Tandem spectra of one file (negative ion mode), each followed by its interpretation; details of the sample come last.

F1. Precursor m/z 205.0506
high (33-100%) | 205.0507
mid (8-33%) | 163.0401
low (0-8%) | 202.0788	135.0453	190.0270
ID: Ion formula C11H9O4-; adduct and structure open.
Assigned peaks: 205.0507: precursor; 190.0270: C10H6O4-•; 163.0401: C9H7O3- loss of C2H2O; 135.0453: C8H7O2- loss of C3H2O2

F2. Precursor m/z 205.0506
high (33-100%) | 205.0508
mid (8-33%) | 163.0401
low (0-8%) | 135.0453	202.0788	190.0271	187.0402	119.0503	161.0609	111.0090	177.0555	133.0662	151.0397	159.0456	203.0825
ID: Ion formula C11H9O4-; adduct and structure open.
Assigned peaks: 205.0508: precursor; 190.0271: C10H6O4-•; 187.0402: C11H7O3- loss of H2O; 177.0555: C10H9O3- loss of CO; 163.0401: C9H7O3- loss of C2H2O; 161.0609: C10H9O2- loss of CO2; 159.0456: C10H7O2- loss of CH2O2; 151.0397: C8H7O3- loss of C3H2O; 135.0453: C8H7O2- loss of C3H2O2; 133.0662: C9H9O- loss of C2O3; 119.0503: C8H7O- loss of C3H2O3; 111.0090: C5H3O3- loss of C6H6O

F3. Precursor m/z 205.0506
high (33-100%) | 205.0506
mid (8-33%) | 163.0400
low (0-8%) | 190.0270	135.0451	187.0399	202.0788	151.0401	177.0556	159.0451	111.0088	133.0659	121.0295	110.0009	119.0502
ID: Ion formula C11H9O4-; adduct and structure open.
Assigned peaks: 205.0506: precursor; 190.0270: C10H6O4-•; 187.0399: C11H7O3- loss of H2O; 177.0556: C10H9O3- loss of CO; 163.0400: C9H7O3- loss of C2H2O; 159.0451: C10H7O2- loss of CH2O2; 151.0401: C8H7O3- loss of C3H2O; 135.0451: C8H7O2- loss of C3H2O2; 133.0659: C9H9O- loss of C2O3; 121.0295: C7H5O2- loss of C4H4O2; 119.0502: C8H7O- loss of C3H2O3; 111.0088: C5H3O3- loss of C6H6O

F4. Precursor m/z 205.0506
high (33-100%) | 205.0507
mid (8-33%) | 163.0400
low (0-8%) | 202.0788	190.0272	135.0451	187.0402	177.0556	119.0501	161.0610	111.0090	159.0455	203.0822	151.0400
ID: Ion formula C11H9O4-; adduct and structure open.
Assigned peaks: 205.0507: precursor; 190.0272: C10H6O4-•; 187.0402: C11H7O3- loss of H2O; 177.0556: C10H9O3- loss of CO; 163.0400: C9H7O3- loss of C2H2O; 161.0610: C10H9O2- loss of CO2; 159.0455: C10H7O2- loss of CH2O2; 151.0400: C8H7O3- loss of C3H2O; 135.0451: C8H7O2- loss of C3H2O2; 119.0501: C8H7O- loss of C3H2O3; 111.0090: C5H3O3- loss of C6H6O

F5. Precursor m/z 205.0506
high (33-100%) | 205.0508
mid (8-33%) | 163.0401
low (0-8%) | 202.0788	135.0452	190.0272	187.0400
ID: Ion formula C11H9O4-; adduct and structure open.
Assigned peaks: 205.0508: precursor; 190.0272: C10H6O4-•; 187.0400: C11H7O3- loss of H2O; 163.0401: C9H7O3- loss of C2H2O; 135.0452: C8H7O2- loss of C3H2O2

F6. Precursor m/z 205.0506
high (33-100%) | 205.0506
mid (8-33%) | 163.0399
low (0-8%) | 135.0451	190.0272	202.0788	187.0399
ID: Ion formula C11H9O4-; adduct and structure open.
Assigned peaks: 205.0506: precursor; 190.0272: C10H6O4-•; 187.0399: C11H7O3- loss of H2O; 163.0399: C9H7O3- loss of C2H2O; 135.0451: C8H7O2- loss of C3H2O2

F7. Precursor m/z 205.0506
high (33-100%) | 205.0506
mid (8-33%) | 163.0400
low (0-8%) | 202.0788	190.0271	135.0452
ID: Ion formula C11H9O4-; adduct and structure open.
Assigned peaks: 205.0506: precursor; 190.0271: C10H6O4-•; 163.0400: C9H7O3- loss of C2H2O; 135.0452: C8H7O2- loss of C3H2O2

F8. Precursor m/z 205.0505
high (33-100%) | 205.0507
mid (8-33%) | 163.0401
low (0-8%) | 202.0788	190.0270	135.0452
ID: Ion formula C11H9O4-; adduct and structure open.
Assigned peaks: 205.0507: precursor; 190.0270: C10H6O4-•; 163.0401: C9H7O3- loss of C2H2O; 135.0452: C8H7O2- loss of C3H2O2

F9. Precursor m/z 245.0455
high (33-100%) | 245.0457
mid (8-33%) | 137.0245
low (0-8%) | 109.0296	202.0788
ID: C13H9O5-; most likely C13H10O5 as [M-H]-. No structure assigned.
Assigned peaks: 245.0457: precursor; 137.0245: C7H5O3- loss of C6H4O2; 109.0296: C6H5O2- loss of C7H4O3

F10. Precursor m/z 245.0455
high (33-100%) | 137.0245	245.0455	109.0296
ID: C13H9O5-; most likely C13H10O5 as [M-H]-. No structure assigned.
Assigned peaks: 245.0455: precursor; 137.0245: C7H5O3- loss of C6H4O2; 109.0296: C6H5O2- loss of C7H4O3

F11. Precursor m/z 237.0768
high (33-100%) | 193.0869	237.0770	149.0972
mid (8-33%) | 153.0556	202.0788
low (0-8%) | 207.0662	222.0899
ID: C12H13O5-; most likely C12H14O5 as [M-H]-. No structure assigned.
Assigned peaks: 237.0770: precursor; 207.0662: C11H11O4- loss of CH2O; 193.0869: C11H13O3- loss of CO2; 153.0556: C8H9O3- loss of C4H4O2; 149.0972: C10H13O- loss of C2O4

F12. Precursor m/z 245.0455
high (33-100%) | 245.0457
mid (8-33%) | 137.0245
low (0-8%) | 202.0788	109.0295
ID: C13H9O5-; most likely C13H10O5 as [M-H]-. No structure assigned.
Assigned peaks: 245.0457: precursor; 137.0245: C7H5O3- loss of C6H4O2; 109.0295: C6H5O2- loss of C7H4O3

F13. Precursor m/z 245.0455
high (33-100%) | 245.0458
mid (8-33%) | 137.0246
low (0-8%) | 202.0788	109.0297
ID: C13H9O5-; most likely C13H10O5 as [M-H]-. No structure assigned.
Assigned peaks: 245.0458: precursor; 137.0246: C7H5O3- loss of C6H4O2; 109.0297: C6H5O2- loss of C7H4O3

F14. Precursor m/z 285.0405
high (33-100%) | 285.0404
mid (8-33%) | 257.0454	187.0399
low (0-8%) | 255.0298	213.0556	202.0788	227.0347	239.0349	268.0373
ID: Ion formula C15H9O6-; adduct and structure open.
Assigned peaks: 285.0404: precursor; 257.0454: C14H9O5- loss of CO; 227.0347: C13H7O4- loss of C2H2O2; 213.0556: C13H9O3- loss of C2O3; 187.0399: C11H7O3- loss of C4H2O3

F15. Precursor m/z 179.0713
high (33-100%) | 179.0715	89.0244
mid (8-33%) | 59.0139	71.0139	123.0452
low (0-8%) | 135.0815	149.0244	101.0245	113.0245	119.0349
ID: Tentative composition C10H11O3-.
Assigned peaks: 179.0715: precursor; 149.0244: C8H5O3- loss of C2H6; 135.0815: C9H11O- loss of CO2; 123.0452: C7H7O2- loss of C3H4O; 113.0245: C5H5O3- loss of C5H6; 101.0245: C4H5O3- loss of C6H6; 89.0244: C3H5O3- loss of C7H6; 71.0139: C3H3O2- loss of C7H8O; 59.0139: C2H3O2- loss of C8H8O

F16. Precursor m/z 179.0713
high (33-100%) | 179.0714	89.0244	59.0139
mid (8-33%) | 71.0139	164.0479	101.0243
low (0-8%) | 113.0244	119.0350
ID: Tentative composition C10H11O3-.
Assigned peaks: 179.0714: precursor; 164.0479: C9H8O3-•; 113.0244: C5H5O3- loss of C5H6; 101.0243: C4H5O3- loss of C6H6; 89.0244: C3H5O3- loss of C7H6; 71.0139: C3H3O2- loss of C7H8O; 59.0139: C2H3O2- loss of C8H8O

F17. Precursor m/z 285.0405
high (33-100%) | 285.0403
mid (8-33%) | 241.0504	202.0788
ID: Ion formula C15H9O6-; adduct and structure open.
Assigned peaks: 285.0403: precursor; 241.0504: C14H9O4- loss of CO2

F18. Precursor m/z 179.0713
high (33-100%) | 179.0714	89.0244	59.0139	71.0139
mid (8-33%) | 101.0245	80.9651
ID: Tentative composition C10H11O3-.
Assigned peaks: 179.0714: precursor; 101.0245: C4H5O3- loss of C6H6; 89.0244: C3H5O3- loss of C7H6; 71.0139: C3H3O2- loss of C7H8O; 59.0139: C2H3O2- loss of C8H8O

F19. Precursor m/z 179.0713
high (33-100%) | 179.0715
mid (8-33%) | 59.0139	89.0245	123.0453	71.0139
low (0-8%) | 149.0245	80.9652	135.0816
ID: C10H11O3-; most likely C10H12O3 as [M-H]-. No structure assigned.
Assigned peaks: 179.0715: precursor; 149.0245: C8H5O3- loss of C2H6; 135.0816: C9H11O- loss of CO2; 123.0453: C7H7O2- loss of C3H4O; 89.0245: C3H5O3- loss of C7H6; 71.0139: C3H3O2- loss of C7H8O; 59.0139: C2H3O2- loss of C8H8O

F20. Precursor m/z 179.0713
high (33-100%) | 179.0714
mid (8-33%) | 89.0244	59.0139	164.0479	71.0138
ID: C10H11O3-; most likely C10H12O3 as [M-H]-. No structure assigned.
Assigned peaks: 179.0714: precursor; 164.0479: C9H8O3-•; 89.0244: C3H5O3- loss of C7H6; 71.0138: C3H3O2- loss of C7H8O; 59.0139: C2H3O2- loss of C8H8O

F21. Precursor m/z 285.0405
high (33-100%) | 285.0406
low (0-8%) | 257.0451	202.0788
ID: Ion formula C15H9O6-; adduct and structure open.
Assigned peaks: 285.0406: precursor; 257.0451: C14H9O5- loss of CO

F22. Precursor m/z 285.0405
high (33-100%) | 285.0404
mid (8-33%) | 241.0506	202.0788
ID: Ion formula C15H9O6-; adduct and structure open.
Assigned peaks: 285.0404: precursor; 241.0506: C14H9O4- loss of CO2

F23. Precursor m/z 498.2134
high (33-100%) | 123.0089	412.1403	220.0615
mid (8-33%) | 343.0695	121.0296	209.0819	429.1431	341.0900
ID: Tentative composition C27H32NO8-.
Assigned peaks: 429.1431: C22H23NO8-•; 412.1403: C22H22NO7- loss of C5H10O; 343.0695: C17H13NO7-•; 341.0900: C18H15NO6-•; 220.0615: C11H10NO4-; 209.0819: C11H13O4-; 121.0296: C7H5O2-
Chance of each structure for C27H33NO8 [M-H]-: COC(=O)C1C(=O)C2=C(CC1C)NC(C)=C(C(=O)OC1CCCC1)C2c1cc(OC)c(O)c(OC)c1 (16%); none of these (84%)

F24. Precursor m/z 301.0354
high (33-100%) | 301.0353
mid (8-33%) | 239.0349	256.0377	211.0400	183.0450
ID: Ion formula C15H9O7-; adduct and structure open.
Assigned peaks: 301.0353: precursor; 256.0377: C14H8O5-•; 211.0400: C13H7O3- loss of C2H2O4; 183.0450: C12H7O2- loss of C3H2O5

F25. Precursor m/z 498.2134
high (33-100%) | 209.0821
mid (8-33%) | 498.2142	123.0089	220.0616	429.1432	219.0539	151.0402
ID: Formula only (level 4): C27H33NO8, [M-H]-.
Assigned peaks: 498.2142: precursor; 429.1432: C22H23NO8-•; 220.0616: C11H10NO4-; 219.0539: C11H9NO4-•; 209.0821: C11H13O4-; 151.0402: C8H7O3-

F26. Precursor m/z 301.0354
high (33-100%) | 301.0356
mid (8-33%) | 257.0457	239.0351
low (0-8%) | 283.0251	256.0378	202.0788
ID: Ion formula C15H9O7-; adduct and structure open.
Assigned peaks: 301.0356: precursor; 257.0457: C14H9O5- loss of CO2; 256.0378: C14H8O5-•

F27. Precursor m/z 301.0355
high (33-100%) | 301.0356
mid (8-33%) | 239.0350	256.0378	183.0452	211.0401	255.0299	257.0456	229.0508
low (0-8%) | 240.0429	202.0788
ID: Ion formula C15H9O7-; adduct and structure open.
Assigned peaks: 301.0356: precursor; 257.0456: C14H9O5- loss of CO2; 256.0378: C14H8O5-•; 240.0429: C14H8O4-•; 229.0508: C13H9O4- loss of C2O3; 211.0401: C13H7O3- loss of C2H2O4; 183.0452: C12H7O2- loss of C3H2O5

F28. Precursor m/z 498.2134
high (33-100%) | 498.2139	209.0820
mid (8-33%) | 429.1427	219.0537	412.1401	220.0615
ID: C27H32NO8- fits the precursor and fragments; [M-H]- of C27H33NO8. Structure not assigned.
Assigned peaks: 498.2139: precursor; 429.1427: C22H23NO8-•; 412.1401: C22H22NO7- loss of C5H10O; 220.0615: C11H10NO4-; 219.0537: C11H9NO4-•; 209.0820: C11H13O4-

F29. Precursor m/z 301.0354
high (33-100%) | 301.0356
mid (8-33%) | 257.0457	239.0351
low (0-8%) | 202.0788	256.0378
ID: Ion formula C15H9O7-; adduct and structure open.
Assigned peaks: 301.0356: precursor; 257.0457: C14H9O5- loss of CO2; 256.0378: C14H8O5-•

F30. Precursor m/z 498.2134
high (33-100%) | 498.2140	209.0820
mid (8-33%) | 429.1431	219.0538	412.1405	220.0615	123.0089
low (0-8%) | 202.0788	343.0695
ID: Formula only (level 4): C27H33NO8, [M-H]-.
Assigned peaks: 498.2140: precursor; 429.1431: C22H23NO8-•; 412.1405: C22H22NO7- loss of C5H10O; 220.0615: C11H10NO4-; 219.0538: C11H9NO4-•; 209.0820: C11H13O4-

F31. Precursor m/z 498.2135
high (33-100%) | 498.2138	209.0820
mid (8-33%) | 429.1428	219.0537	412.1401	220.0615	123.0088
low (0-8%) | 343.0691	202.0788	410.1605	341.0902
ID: Formula C27H33NO8 ([M-H]-), rings plus double bonds: 12. No structure assigned.
Assigned peaks: 498.2138: precursor; 429.1428: C22H23NO8-•; 412.1401: C22H22NO7- loss of C5H10O; 410.1605: C23H24NO6- loss of C4H8O2; 343.0691: C17H13NO7-•; 220.0615: C11H10NO4-; 219.0537: C11H9NO4-•; 209.0820: C11H13O4-

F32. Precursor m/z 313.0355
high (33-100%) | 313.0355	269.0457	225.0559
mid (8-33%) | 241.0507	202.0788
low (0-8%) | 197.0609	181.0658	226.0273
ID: Ion formula C16H9O7-; adduct and structure open.
Assigned peaks: 313.0355: precursor; 269.0457: C15H9O5- loss of CO2; 241.0507: C14H9O4- loss of C2O3; 225.0559: C14H9O3- loss of C2O4; 197.0609: C13H9O2- loss of C3O5; 181.0658: C13H9O- loss of C3O6

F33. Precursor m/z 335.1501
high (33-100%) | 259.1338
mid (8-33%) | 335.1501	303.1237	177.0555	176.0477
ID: C18H23O6-; most likely C18H24O6 as [M-H]-. No structure assigned.
Assigned peaks: 335.1501: precursor; 303.1237: C17H19O5- loss of CH4O; 259.1338: C16H19O3- loss of C2H4O3; 177.0555: C10H9O3- loss of C8H14O3
Chance of each structure for C18H24O6 [M-H]-: COC(=O)c1c(O)cc2c(c1O)CC(O)C(C)(CCC=C(C)C)O2 (28%); COc1c2c(c(C(=O)O)c3c1C(OC)OC(OC)C3)CC(C)(C)C2 (3%); none of these (69%)
